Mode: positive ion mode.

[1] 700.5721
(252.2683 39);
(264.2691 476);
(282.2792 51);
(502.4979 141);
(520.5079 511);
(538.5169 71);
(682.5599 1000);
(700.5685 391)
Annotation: Level 3: HexCer 18:1;O2/16:0 | C40H77NO8 | [M+H]+. Retention 374 s.
Assigned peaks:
  700.5685: C40H78NO8+ (precursor)
  682.5599: C40H76NO7+
  538.5169: C34H68NO3+
  520.5079: C34H66NO2+
  502.4979: C34H64NO+
  282.2792: C18H36NO+
  264.2691: C18H34N+

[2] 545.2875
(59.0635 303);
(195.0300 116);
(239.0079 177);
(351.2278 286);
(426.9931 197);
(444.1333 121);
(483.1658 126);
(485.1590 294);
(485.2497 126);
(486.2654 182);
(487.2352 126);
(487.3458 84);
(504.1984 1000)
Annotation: Not annotated. Retention 138 s.

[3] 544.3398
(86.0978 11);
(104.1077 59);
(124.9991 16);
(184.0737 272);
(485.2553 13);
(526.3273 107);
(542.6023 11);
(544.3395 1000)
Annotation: Fragments are those of a lysophosphatidylcholine. Mass fits LPC 20:4, C28H50NO7P, as [M+H]+. Retention 81 s.
Assigned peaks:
  544.3395: C28H51NO7P+ (precursor)
  526.3273: C28H49NO6P+
  184.0737: C5H15NO4P+
  124.9991: C2H6O4P+
  104.1077: C5H14NO+
  86.0978: C5H12N+

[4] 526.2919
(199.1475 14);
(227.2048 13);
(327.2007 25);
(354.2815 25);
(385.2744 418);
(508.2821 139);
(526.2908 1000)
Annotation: Lipid: LPE 22:6 (C27H44NO7P, [M+H]+). Retention 77 s.
Assigned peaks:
  526.2908: C27H45NO7P+ (precursor)
  508.2821: C27H43NO6P+
  385.2744: C25H37O3+
  354.2815: C24H36NO+

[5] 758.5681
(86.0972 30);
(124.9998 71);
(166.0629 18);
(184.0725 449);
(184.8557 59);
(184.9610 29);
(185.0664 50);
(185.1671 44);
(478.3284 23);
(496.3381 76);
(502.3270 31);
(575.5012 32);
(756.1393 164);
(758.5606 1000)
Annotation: Lipid: PC 34:2 (C42H80NO8P, [M+H]+). Retention 376 s.
Assigned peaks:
  575.5012: C37H67O4+
  502.3270: C26H49NO6P+
  496.3381: C24H51NO7P+
  478.3284: C24H49NO6P+
  184.0725: C5H15NO4P+
  124.9998: C2H6O4P+
  86.0972: C5H12N+

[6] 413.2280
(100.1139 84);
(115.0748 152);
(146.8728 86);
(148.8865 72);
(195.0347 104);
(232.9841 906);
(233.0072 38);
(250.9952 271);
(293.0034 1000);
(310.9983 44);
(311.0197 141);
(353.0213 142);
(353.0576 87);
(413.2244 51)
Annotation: No confident match or formula. Retention 58 s.

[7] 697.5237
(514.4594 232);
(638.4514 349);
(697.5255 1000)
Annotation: Lipid SM 32:1;O2 (C37H75N2O6P, [M+Na]+); chains and positions are not fixed. Retention 309 s.
Assigned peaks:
  697.5255: C37H75N2NaO6P+ (precursor)
  638.4514: C34H66NNaO6P+

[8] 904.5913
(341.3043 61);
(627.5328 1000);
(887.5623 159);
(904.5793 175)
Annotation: Likely formula C47H83O13P ([M+NH4]+, ion C47H87NO13P+). Likely class: Glycerophospholipids. Retention 358 s.
Assigned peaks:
  887.5623: C47H84O13P+
  627.5328: C41H71O4+
  341.3043: C21H41O3+

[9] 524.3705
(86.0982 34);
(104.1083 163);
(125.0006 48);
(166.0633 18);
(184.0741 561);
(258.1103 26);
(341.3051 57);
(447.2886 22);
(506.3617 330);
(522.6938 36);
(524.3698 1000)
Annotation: [M+H]+ of LPC 18:0, C26H54NO7P (rule-based lipid annotation). Retention 148 s.
Assigned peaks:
  524.3698: C26H55NO7P+ (precursor)
  506.3617: C26H53NO6P+
  341.3051: C21H41O3+
  258.1103: C8H21NO6P+
  184.0741: C5H15NO4P+
  125.0006: C2H6O4P+
  104.1083: C5H14NO+

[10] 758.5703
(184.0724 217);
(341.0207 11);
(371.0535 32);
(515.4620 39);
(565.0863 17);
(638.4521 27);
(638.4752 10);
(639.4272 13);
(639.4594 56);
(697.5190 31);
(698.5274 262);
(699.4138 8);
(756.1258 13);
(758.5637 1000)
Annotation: Lipid: PC 34:2 (C42H80NO8P, [M+H]+). Sum composition; the individual chains are not resolved. Retention 311 s.
Assigned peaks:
  758.5637: C42H81NO8P+ (precursor)
  698.5274: C40H75O7P+•
  697.5190: C40H74O7P+
  639.4594: C36H66NO6P+•
  515.4620: C31H64O3P+
  184.0724: C5H15NO4P+

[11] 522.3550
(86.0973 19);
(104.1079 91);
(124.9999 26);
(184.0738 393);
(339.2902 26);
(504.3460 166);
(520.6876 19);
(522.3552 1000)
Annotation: Fragments are those of a lysophosphatidylcholine. Mass fits LPC 18:1, C26H52NO7P, as [M+H]+. Retention 113 s.
Assigned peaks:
  522.3552: C26H53NO7P+ (precursor)
  504.3460: C26H51NO6P+
  339.2902: C21H39O3+
  184.0738: C5H15NO4P+
  124.9999: C2H6O4P+
  104.1079: C5H14NO+
  86.0973: C5H12N+

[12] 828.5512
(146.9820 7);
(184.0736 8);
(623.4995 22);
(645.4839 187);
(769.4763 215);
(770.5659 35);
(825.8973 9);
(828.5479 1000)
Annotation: Likely formula C46H80NO8P ([M+Na]+, ion C46H80NNaO8P+). Likely class: Glycerophospholipids. Retention 373 s.
Assigned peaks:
  828.5479: C46H80NNaO8P+ (precursor)
  769.4763: C43H71NaO8P+

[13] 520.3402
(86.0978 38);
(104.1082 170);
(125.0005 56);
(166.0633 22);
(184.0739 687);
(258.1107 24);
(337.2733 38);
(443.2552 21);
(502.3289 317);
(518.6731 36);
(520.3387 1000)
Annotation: Level 3: LPC 18:2 | C26H50NO7P | [M+H]+. Retention 81 s.
Assigned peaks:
  520.3387: C26H51NO7P+ (precursor)
  502.3289: C26H49NO6P+
  337.2733: C21H37O3+
  184.0739: C5H15NO4P+
  125.0005: C2H6O4P+
  104.1082: C5H14NO+
  86.0978: C5H12N+

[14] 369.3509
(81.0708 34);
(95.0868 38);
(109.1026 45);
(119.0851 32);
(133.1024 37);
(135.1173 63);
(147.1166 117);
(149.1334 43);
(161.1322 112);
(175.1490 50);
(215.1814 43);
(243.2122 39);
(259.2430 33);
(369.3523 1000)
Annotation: Ion formula C27H45+; adduct and structure open. Likely class: Steroids and steroid derivatives. Retention 366 s.
Assigned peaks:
  369.3523: C27H45+ (precursor)
  259.2430: C19H31+
  243.2122: C18H27+
  215.1814: C16H23+
  175.1490: C13H19+
  161.1322: C12H17+
  149.1334: C11H17+
  147.1166: C11H15+
  135.1173: C10H15+
  133.1024: C10H13+
  119.0851: C9H11+
  109.1026: C8H13+
  95.0868: C7H11+
  81.0708: C6H9+

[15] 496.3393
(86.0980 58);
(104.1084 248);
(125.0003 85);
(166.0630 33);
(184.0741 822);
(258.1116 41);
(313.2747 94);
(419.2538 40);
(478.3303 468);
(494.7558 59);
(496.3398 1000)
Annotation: lysophosphatidylcholine; LPC 16:0; C24H50NO7P; [M+H]+. Retention 99 s.
Assigned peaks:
  496.3398: C24H51NO7P+ (precursor)
  478.3303: C24H49NO6P+
  419.2538: C21H40O6P+
  313.2747: C19H37O3+
  184.0741: C5H15NO4P+
  125.0003: C2H6O4P+

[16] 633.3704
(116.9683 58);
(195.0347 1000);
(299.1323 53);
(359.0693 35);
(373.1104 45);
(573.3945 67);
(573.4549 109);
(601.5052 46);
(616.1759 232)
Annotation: No confident match or formula. Retention 247 s.

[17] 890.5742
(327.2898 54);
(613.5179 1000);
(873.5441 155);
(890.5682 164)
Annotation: Likely formula C46H81O13P ([M+NH4]+, ion C46H85NO13P+). Likely class: Glycerophospholipids. Retention 337 s.
Assigned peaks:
  890.5682: C46H85NO13P+ (precursor)
  613.5179: C40H69O4+
  327.2898: C20H39O3+

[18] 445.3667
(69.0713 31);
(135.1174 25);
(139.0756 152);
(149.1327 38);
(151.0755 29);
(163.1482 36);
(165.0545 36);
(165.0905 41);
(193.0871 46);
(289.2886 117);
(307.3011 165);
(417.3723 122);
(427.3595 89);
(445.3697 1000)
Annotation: Ion formula C29H49O3+; adduct and structure open. Retention 361 s.
Assigned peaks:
  445.3697: C29H49O3+ (precursor)
  427.3595: C29H47O2+
  417.3723: C28H49O2+
  307.3011: C21H39O+
  289.2886: C21H37+
  193.0871: C11H13O3+
  165.0905: C10H13O2+
  165.0545: C9H9O3+
  163.1482: C12H19+
  151.0755: C9H11O2+
  149.1327: C11H17+
  139.0756: C8H11O2+
  135.1174: C10H15+

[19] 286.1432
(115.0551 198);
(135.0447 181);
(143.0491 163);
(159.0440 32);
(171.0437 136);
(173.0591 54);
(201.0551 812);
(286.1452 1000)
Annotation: C17H19NO3, seen as [M+H]+. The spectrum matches Piperine, O=C(C=CC=Cc1ccc2c(c1)OCO2)N1CCCCC1 (MSI level 2). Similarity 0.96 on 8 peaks. Retention 35 s.
Assigned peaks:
  286.1452: C17H20NO3+ (precursor)
  201.0551: C12H9O3+ (piece *C(=O)C=CC=Cc1ccc2c(c1)OCO2)
  173.0591: C11H9O2+ (piece *C=CC=Cc1ccc2c(c1)OCO2)
  171.0437: C11H7O2+
  159.0440: C10H7O2+
  143.0491: C10H7O+
  135.0447: C8H7O2+
  115.0551: C9H7+

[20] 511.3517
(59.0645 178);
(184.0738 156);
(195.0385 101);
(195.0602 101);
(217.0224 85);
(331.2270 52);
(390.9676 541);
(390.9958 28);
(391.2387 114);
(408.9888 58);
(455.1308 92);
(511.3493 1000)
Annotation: Not annotated. Retention 200 s.

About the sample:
Species: Homo sapiens
Material: blood plasma
Treatment: electroconvulsive therapy
Time: about 3 weeks, before tenth ECT
Clinical group: treatment-resistant depression
Method: QTOF positive mode
Data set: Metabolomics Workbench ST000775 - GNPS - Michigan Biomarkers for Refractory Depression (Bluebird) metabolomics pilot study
